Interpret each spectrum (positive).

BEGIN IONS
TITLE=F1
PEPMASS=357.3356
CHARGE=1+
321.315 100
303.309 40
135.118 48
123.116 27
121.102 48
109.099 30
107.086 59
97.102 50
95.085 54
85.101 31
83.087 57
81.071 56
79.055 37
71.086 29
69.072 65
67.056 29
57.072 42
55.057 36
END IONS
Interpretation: Likely formula C22H44O3 ([M+H]+, ion C22H45O3+). Elutes at 9.0 min.
Ranked candidates for C22H44O3 [M+H]+: 22-hydroxydocosanoate, O=C(O)CCCCCCCCCCCCCCCCCCCCCO 0.30; 9-hydroxydocosanoic acid, CCCCCCCCCCCCCC(O)CCCCCCCC(=O)O 0.03; something else 0.67
Peak assignments: 321.315 C22H41O+ loss of 2 H2O; 135.118 C10H15+; 123.116 C9H15+; 121.102 C9H13+; 107.086 C8H11+; 97.102 C7H13+; 95.085 C7H11+; 85.101 C6H13+; 83.087 C6H11+; 81.071 C6H9+; 79.055 C6H7+; 71.086 C5H11+

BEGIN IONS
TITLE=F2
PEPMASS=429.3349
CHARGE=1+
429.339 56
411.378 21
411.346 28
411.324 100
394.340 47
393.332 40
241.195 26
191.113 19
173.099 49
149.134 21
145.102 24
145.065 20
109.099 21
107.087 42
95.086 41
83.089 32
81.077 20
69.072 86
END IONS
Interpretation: Ion formula C28H45O3+; adduct and structure open. Elutes at 9.0 min.
Peak assignments: 429.339 precursor; 411.324 C28H43O2+ loss of H2O; 241.195 C18H25+; 149.134 C11H17+; 145.102 C11H13+; 145.065 C10H9O+; 95.086 C7H11+; 69.072 C5H9+

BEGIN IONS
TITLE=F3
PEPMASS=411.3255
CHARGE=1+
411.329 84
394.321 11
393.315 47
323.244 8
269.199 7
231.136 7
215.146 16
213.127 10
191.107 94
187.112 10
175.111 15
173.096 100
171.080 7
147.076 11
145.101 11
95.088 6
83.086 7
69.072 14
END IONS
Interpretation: Ion formula C28H43O2+; adduct and structure open. Elutes at 9.0 min.
Peak assignments: 411.329 precursor; 393.315 C28H41O+ loss of H2O; 213.127 C15H17O+; 191.107 C12H15O2+; 187.112 C13H15O+; 175.111 C12H15O+; 173.096 C12H13O+; 171.080 C12H11O+; 145.101 C11H13+; 83.086 C6H11+

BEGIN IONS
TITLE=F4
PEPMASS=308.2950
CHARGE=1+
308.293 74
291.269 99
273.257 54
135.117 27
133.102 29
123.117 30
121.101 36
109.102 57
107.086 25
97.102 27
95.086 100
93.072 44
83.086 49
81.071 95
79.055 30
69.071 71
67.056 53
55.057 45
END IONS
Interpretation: Ion formula C20H38NO+; adduct and structure open. Elutes at 9.1 min.
Peak assignments: 308.293 precursor; 291.269 C20H35O+ loss of NH3; 273.257 C20H33+ loss of H2O + NH3; 135.117 C10H15+; 133.102 C10H13+; 123.117 C9H15+; 121.101 C9H13+; 109.102 C8H13+; 107.086 C8H11+; 97.102 C7H13+; 95.086 C7H11+; 83.086 C6H11+; 81.071 C6H9+; 79.055 C6H7+; 69.071 C5H9+

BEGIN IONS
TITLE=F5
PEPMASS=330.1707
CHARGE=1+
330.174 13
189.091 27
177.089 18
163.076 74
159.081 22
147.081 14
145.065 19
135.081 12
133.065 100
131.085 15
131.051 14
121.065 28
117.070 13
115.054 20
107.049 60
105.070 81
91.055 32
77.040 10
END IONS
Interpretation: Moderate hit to 2,2`-{Methylenebis[(4,1-phenylene)oxymethylene]}bis(oxirane), c1cc(OCC2CO2)ccc1Cc1ccc(OCC2CO2)cc1; C19H20O4 as [M+NH4]+. The formula is firmer than the structure. Elutes at 9.1 min.
Peak assignments: 330.174 precursor; 189.091 C12H13O2+; 163.076 C10H11O2+; 159.081 C11H11O+; 147.081 C10H11O+; 145.065 C10H9O+; 133.065 C9H9O+; 121.065 C8H9O+; 117.070 C9H9+; 115.054 C9H7+; 107.049 C7H7O+; 91.055 C7H7+; 77.040 C6H5+

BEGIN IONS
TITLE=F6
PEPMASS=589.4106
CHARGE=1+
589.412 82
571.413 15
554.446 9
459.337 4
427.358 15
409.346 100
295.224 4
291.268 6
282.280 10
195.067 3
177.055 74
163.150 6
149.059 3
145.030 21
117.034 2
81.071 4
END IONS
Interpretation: Ion formula C35H57O7+; adduct and structure open. This ion alone may not settle the call. Elutes at 9.1 min.
Peak assignments: 589.412 precursor; 427.358 C29H47O2+; 409.346 C29H45O+; 291.268 C20H35O+; 177.055 C10H9O3+; 81.071 C6H9+

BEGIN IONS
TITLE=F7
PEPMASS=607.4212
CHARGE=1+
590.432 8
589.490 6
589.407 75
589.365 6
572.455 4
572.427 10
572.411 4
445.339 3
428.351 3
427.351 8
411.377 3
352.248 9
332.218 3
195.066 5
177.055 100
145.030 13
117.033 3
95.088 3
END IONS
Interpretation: Likely formula C35H58O8 ([M+H]+, ion C35H59O8+). Elutes at 9.1 min.
Ranked candidates for C35H58O8 [M+H]+: COc1cc(C=CC(=O)OCC(O)COC(=O)CCCCCCCCCCCCCCCCCCCCCO)ccc1O (in silico) 0.13; COc1cc(C=CC(=O)OCCCCCCCCCCCCCCCCCCCCCC(=O)OCC(O)CO)ccc1O (in silico) 0.09; something else 0.78
Peak assignments: 589.407 C35H57O7+ loss of H2O; 195.066 C10H11O4+; 177.055 C10H9O3+; 145.030 C9H5O2+

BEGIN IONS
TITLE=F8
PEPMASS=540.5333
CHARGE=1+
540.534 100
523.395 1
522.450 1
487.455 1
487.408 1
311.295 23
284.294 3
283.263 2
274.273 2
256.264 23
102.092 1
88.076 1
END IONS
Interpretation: Ion formula C34H70NO3+; adduct and structure open. Elutes at 9.2 min.
Peak assignments: 540.534 precursor; 311.295 C20H39O2+; 284.294 C18H38NO+; 283.263 C18H35O2+; 274.273 C16H36NO2+; 256.264 C16H34NO+; 102.092 C5H12NO+; 88.076 C4H10NO+

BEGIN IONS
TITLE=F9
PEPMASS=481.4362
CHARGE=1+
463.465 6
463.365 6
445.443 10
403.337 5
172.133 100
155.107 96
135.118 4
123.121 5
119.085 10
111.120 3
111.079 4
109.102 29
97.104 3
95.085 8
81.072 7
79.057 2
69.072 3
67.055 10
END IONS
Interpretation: Level 4: C29H56N2O3 | [M+H]+. Elutes at 9.4 min.
Peak assignments: 172.133 C9H18NO2+; 155.107 C9H15O2+; 135.118 C10H15+; 119.085 C9H11+; 109.102 C8H13+; 95.085 C7H11+; 81.072 C6H9+; 67.055 C5H7+

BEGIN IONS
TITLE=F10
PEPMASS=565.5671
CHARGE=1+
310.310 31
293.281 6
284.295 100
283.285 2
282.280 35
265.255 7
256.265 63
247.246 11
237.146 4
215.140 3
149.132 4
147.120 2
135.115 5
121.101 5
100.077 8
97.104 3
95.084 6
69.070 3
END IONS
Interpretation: Ion formula C36H73N2O2+; adduct and structure open. Elutes at 9.4 min.
Ranked candidates for C36H72N2O2 [M+H]+: CCCCCCCCCCCCCCCCCC(=O)NC(C)NC(=O)CCCCCCCCCCCCCCC (in silico) 0.15; something else 0.85
Peak assignments: 310.310 C20H40NO+; 284.295 C18H38NO+; 282.280 C18H36NO+; 265.255 C18H33O+; 256.265 C16H34NO+; 149.132 C11H17+; 121.101 C9H13+; 100.077 C5H10NO+

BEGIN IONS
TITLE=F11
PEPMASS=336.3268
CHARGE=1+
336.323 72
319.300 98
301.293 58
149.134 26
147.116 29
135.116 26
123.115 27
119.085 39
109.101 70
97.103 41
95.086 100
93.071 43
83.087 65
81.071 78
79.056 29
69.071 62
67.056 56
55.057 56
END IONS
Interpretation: Ion formula C22H42NO+; adduct and structure open. Elutes at 9.4 min.
Peak assignments: 336.323 precursor; 319.300 C22H39O+ loss of NH3; 149.134 C11H17+; 147.116 C11H15+; 135.116 C10H15+; 119.085 C9H11+; 109.101 C8H13+; 97.103 C7H13+; 95.086 C7H11+; 93.071 C7H9+; 83.087 C6H11+; 81.071 C6H9+; 79.056 C6H7+; 69.071 C5H9+

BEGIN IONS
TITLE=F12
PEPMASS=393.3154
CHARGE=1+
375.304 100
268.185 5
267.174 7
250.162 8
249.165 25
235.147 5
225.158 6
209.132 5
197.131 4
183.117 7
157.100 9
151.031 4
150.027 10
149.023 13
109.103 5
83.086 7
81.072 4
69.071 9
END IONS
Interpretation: Ion formula probably C28H41O+. This ion alone may not settle the call. Elutes at 9.5 min.
Peak assignments: 375.304 C28H39+ loss of H2O; 267.174 C19H23O+; 249.165 C19H21+; 235.147 C18H19+; 209.132 C16H17+; 197.131 C15H17+; 183.117 C14H15+; 157.100 C12H13+; 83.086 C6H11+; 69.071 C5H9+

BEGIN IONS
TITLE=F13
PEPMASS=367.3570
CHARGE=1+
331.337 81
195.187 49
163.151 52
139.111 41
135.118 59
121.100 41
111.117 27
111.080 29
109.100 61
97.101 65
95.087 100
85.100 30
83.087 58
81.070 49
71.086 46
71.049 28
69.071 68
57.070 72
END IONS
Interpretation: Ion formula C24H47O2+; adduct and structure open. Elutes at 9.5 min.
Peak assignments: 331.337 C24H43+ loss of 2 H2O; 139.111 C9H15O+; 135.118 C10H15+; 111.117 C8H15+; 111.080 C7H11O+; 109.100 C8H13+; 97.101 C7H13+; 95.087 C7H11+; 85.100 C6H13+; 83.087 C6H11+; 81.070 C6H9+; 71.086 C5H11+; 71.049 C4H7O+; 69.071 C5H9+; 57.070 C4H9+

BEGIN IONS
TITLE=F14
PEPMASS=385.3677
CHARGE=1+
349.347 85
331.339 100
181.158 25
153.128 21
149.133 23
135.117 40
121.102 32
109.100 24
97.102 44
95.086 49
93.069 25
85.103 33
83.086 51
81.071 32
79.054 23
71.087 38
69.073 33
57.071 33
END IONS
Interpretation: Likely formula C24H48O3 ([M+H]+, ion C24H49O3+). Likely class: Fatty Acyls. Elutes at 9.5 min.
Ranked candidates for C24H48O3 [M+H]+: 24-hydroxytetracosanoate, O=C(O)CCCCCCCCCCCCCCCCCCCCCCCO 0.28; 15-hydroxytetracosanoic acid, CCCCCCCCCC(O)CCCCCCCCCCCCCC(=O)O 0.03; something else 0.69
Peak assignments: 349.347 C24H45O+ loss of 2 H2O; 331.339 C24H43+ loss of 3 H2O; 181.158 C12H21O+; 153.128 C10H17O+; 149.133 C11H17+; 135.117 C10H15+; 121.102 C9H13+; 109.100 C8H13+; 97.102 C7H13+; 95.086 C7H11+; 93.069 C7H9+; 83.086 C6H11+; 81.071 C6H9+; 79.054 C6H7+; 71.087 C5H11+; 57.071 C4H9+

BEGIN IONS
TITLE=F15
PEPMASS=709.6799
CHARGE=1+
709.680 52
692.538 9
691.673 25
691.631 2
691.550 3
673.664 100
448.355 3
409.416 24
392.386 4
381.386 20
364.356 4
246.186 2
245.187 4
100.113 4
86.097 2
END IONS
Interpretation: Likely formula C44H88N2O4 ([M+H]+, ion C44H89N2O4+). Likely class: Fatty Acyls. Elutes at 9.5 min.
Ranked candidates for C44H88N2O4 [M+H]+: CCCCCCC(O)CCCCCCCCCCC(=O)NCCCCCCCCNC(=O)CCCCCCCCCCC(O)CCCCCC (in silico) 0.13; 2-hydroxy-N-[4-(2-hydroxyicosanoylamino)butyl]icosanamide, CCCCCCCCCCCCCCCCCCC(O)C(=O)NCCCCNC(=O)C(O)CCCCCCCCCCCCCCCCCC 0.04; CCCCCCCCC(O)CCCCCCCCCCC(=O)NCCCCCCNC(=O)CCCCCCCCCCC(O)CCCCCC (in silico) 0.03; something else 0.80
Peak assignments: 709.680 precursor; 691.673 C44H87N2O3+ loss of H2O; 673.664 C44H85N2O2+ loss of 2 H2O; 409.416 C26H53N2O+; 392.386 C26H50NO+; 381.386 C24H49N2O+; 245.187 C12H25N2O3+

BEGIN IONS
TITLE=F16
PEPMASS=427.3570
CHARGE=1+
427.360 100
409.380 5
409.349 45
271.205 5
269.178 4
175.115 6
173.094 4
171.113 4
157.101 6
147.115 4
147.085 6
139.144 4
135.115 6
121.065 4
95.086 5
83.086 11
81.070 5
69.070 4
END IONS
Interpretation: Ion formula C29H47O2+; adduct and structure open. Elutes at 9.5 min.
Ranked candidates for C29H46O2 [M+H]+: C=C(C)C(CC)CCC(C)C1CCC2C3C(=O)C=C4CC(O)CCC4(C)C3CCC12C 0.05; CC(CCC(C)C1CCC2C3C(=O)C=C4CC(O)CCC4(C)C3CCC12C)C1CC1C 0.04; zymosterol intermediate 1c, CC(=O)C1C(O)CCC2(C)C3=C(CCC12)C1CCC(C(C)CCC=C(C)C)C1(C)CC3 0.04; CC(C)CCCC(C)C1CCC2C3C(=O)C=C4C(C)(CCC(O)C45CC5)C3CCC12C 0.03; something else 0.84
Peak assignments: 427.360 precursor; 409.349 C29H45O+ loss of H2O; 271.205 C19H27O+; 157.101 C12H13+; 121.065 C8H9O+; 95.086 C7H11+; 83.086 C6H11+; 81.070 C6H9+; 69.070 C5H9+

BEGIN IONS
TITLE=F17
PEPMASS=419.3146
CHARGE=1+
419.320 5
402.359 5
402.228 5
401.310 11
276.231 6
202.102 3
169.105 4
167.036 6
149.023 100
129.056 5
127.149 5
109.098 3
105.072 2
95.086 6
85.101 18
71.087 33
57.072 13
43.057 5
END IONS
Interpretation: [M+H]+ of C26H42O4. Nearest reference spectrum Bis(3,5,5-trimethylhexyl) phthalate, CC(CCOC(=O)c1ccccc1C(=O)OCCC(C)CC(C)(C)C)CC(C)(C)C; the fit is partial, so an isomer is as likely. Elutes at 9.6 min.
Peak assignments: 419.320 precursor; 167.036 C8H7O4+; 149.023 C8H5O3+; 127.149 C9H19+; 85.101 C6H13+; 71.087 C5H11+

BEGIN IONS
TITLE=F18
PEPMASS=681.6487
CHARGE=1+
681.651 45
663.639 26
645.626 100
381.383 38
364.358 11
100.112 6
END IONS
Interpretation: Likely formula C42H84N2O4 ([M+H]+, ion C42H85N2O4+). Elutes at 9.6 min.
Ranked candidates for C42H84N2O4 [M+H]+: CCCCCCC(O)CCCCCCCCCCC(=O)NCCCCCCNC(=O)CCCCCCCCCCC(O)CCCCCC 0.30; CCCCCCCCC(O)CCCCCCCCC(=O)NCCCCCCNC(=O)CCCCCCCCC(O)CCCCCCCC 0.05; something else 0.65
Peak assignments: 681.651 precursor; 663.639 C42H83N2O3+ loss of H2O; 645.626 C42H81N2O2+ loss of 2 H2O; 381.383 C24H49N2O+; 364.358 C24H46NO+; 100.112 C6H14N+

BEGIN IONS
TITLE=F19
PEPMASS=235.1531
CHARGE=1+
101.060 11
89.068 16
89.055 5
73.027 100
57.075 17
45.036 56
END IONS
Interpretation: Likely formula C11H22O5 ([M+H]+, ion C11H23O5+). Elutes at 9.7 min.
Ranked candidates for C11H22O5 [M+H]+: 2-[2-(2-butoxyethoxy)ethoxy]ethyl formate, CCCCOCCOCCOCCOC=O 0.23; something else 0.77
Peak assignments: 101.060 C5H9O2+; 73.027 C3H5O2+

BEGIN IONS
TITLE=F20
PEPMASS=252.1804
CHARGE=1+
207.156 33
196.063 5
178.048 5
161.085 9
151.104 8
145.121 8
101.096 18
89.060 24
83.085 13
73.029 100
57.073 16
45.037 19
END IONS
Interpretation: Ion formula C11H26NO5+; adduct and structure open. This ion alone may not settle the call. Elutes at 9.7 min.
Peak assignments: 145.121 C8H17O2+; 101.096 C6H13O+; 89.060 C4H9O2+; 83.085 C6H11+; 73.029 C3H5O2+

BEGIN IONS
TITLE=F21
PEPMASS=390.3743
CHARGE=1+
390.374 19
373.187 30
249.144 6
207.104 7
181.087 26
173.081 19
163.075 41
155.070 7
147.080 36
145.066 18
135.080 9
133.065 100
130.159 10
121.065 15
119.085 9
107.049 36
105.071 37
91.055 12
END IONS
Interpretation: Ion formula C26H48NO+; adduct and structure open. Elutes at 9.7 min.
Peak assignments: 390.374 precursor; 147.080 C10H11O+; 135.080 C9H11O+; 133.065 C9H9O+; 130.159 C8H20N+; 121.065 C8H9O+; 119.085 C9H11+; 107.049 C7H7O+; 105.071 C8H9+; 91.055 C7H7+

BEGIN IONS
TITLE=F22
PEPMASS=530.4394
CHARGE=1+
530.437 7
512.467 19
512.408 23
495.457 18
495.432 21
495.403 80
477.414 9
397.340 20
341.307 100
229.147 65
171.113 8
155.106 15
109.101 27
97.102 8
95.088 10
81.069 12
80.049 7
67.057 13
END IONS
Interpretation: Ion formula C30H60NO6+; adduct and structure open. Elutes at 9.7 min.
Peak assignments: 530.437 precursor; 495.403 C30H55O5+ loss of H2O + NH3; 477.414 C27H57O6+ loss of C3H3N; 341.307 C21H41O3+; 155.106 C9H15O2+; 109.101 C8H13+; 97.102 C7H13+; 81.069 C6H9+

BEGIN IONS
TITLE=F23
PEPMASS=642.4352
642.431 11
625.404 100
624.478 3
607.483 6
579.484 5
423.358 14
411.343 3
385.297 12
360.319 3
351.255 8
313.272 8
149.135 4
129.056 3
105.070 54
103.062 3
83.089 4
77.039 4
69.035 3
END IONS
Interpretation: Not annotated. Elutes at 9.7 min.

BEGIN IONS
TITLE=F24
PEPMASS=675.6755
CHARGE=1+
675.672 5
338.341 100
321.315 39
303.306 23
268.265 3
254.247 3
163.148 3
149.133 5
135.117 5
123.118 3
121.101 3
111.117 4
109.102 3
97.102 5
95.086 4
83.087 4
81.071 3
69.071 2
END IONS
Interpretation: Ion formula C44H87N2O2+; adduct and structure open. Elutes at 9.8 min.
Peak assignments: 675.672 precursor; 338.341 C22H44NO+; 321.315 C22H41O+; 303.306 C22H39+; 149.133 C11H17+; 135.117 C10H15+; 97.102 C7H13+; 83.087 C6H11+

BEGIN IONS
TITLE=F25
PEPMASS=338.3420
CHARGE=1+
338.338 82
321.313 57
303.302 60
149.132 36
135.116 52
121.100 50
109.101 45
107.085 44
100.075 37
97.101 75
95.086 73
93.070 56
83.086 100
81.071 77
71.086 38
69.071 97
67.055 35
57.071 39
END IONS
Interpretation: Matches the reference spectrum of FA 22:1 amide: C22H43NO, ion [M+H]+. Elutes at 9.8 min.
Peak assignments: 338.338 precursor; 321.313 C22H41O+ loss of NH3; 303.302 C22H39+ loss of H2O + NH3; 149.132 C11H17+; 135.116 C10H15+; 121.100 C9H13+; 109.101 C8H13+; 107.085 C8H11+; 100.075 C5H10NO+; 97.101 C7H13+; 95.086 C7H11+; 93.070 C7H9+; 83.086 C6H11+; 81.071 C6H9+; 71.086 C5H11+; 69.071 C5H9+; 67.055 C5H7+; 57.071 C4H9+

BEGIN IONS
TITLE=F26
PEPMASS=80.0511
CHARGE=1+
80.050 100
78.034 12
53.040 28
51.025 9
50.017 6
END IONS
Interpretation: Ion formula C5H6N+; adduct and structure open. Likely class: Pyridines and derivatives. Elutes at 9.9 min.
Peak assignments: 80.050 precursor; 53.040 C4H5+ loss of HCN

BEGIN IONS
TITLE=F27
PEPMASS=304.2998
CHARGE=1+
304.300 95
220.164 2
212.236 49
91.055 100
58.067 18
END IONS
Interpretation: [M]+ of C21H38N: Benzododecinium, CCCCCCCCCCCC[N+](C)(C)Cc1ccccc1, or an isomer much like it. Elutes at 9.9 min.
Ranked candidates for C21H38N [M]+: Benzododecinium, CCCCCCCCCCCC[N+](C)(C)Cc1ccccc1 0.48; something else 0.52
Peak assignments: 304.300 precursor; 212.236 C14H30N+ loss of C7H8; 91.055 C7H7+

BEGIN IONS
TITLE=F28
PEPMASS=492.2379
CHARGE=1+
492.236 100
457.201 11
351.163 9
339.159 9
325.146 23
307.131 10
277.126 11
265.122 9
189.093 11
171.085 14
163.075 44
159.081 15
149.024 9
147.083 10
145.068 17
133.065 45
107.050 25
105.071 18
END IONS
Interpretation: Ion formula C29H34NO6+; adduct and structure open. Elutes at 10.0 min.
Peak assignments: 492.236 precursor; 457.201 C29H29O5+ loss of H2O + NH3; 339.159 C21H23O4+; 307.131 C20H19O3+; 265.122 C18H17O2+; 163.075 C10H11O2+; 159.081 C11H11O+; 149.024 C8H5O3+; 133.065 C9H9O+; 107.050 C7H7O+; 105.071 C8H9+

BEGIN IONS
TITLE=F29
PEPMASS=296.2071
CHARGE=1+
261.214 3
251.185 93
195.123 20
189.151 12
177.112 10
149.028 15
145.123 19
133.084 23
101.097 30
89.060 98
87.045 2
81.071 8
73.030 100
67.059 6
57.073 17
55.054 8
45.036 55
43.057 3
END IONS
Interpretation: Likely formula C13H26O6 ([M+NH4]+, ion C13H30NO6+). Elutes at 10.0 min.
Ranked candidates for C13H26O6 [M+NH4]+: CCCCOCCOCCOCCOCCOC=O (in silico) 0.22; something else 0.78
Peak assignments: 251.185 C12H27O5+ loss of CH3NO; 195.123 C8H19O5+; 177.112 C8H17O4+; 145.123 C8H17O2+; 101.097 C6H13O+; 89.060 C4H9O2+; 81.071 C6H9+; 73.030 C3H5O2+; 55.054 C4H7+

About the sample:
Source given for the study: unidentified soil organisms
Instrument: TripleTOF 5600
Sample metadata: method: positive mode, TripleTOF 5600; material: soil
Title: Nitrogen deposition soil samples
Repository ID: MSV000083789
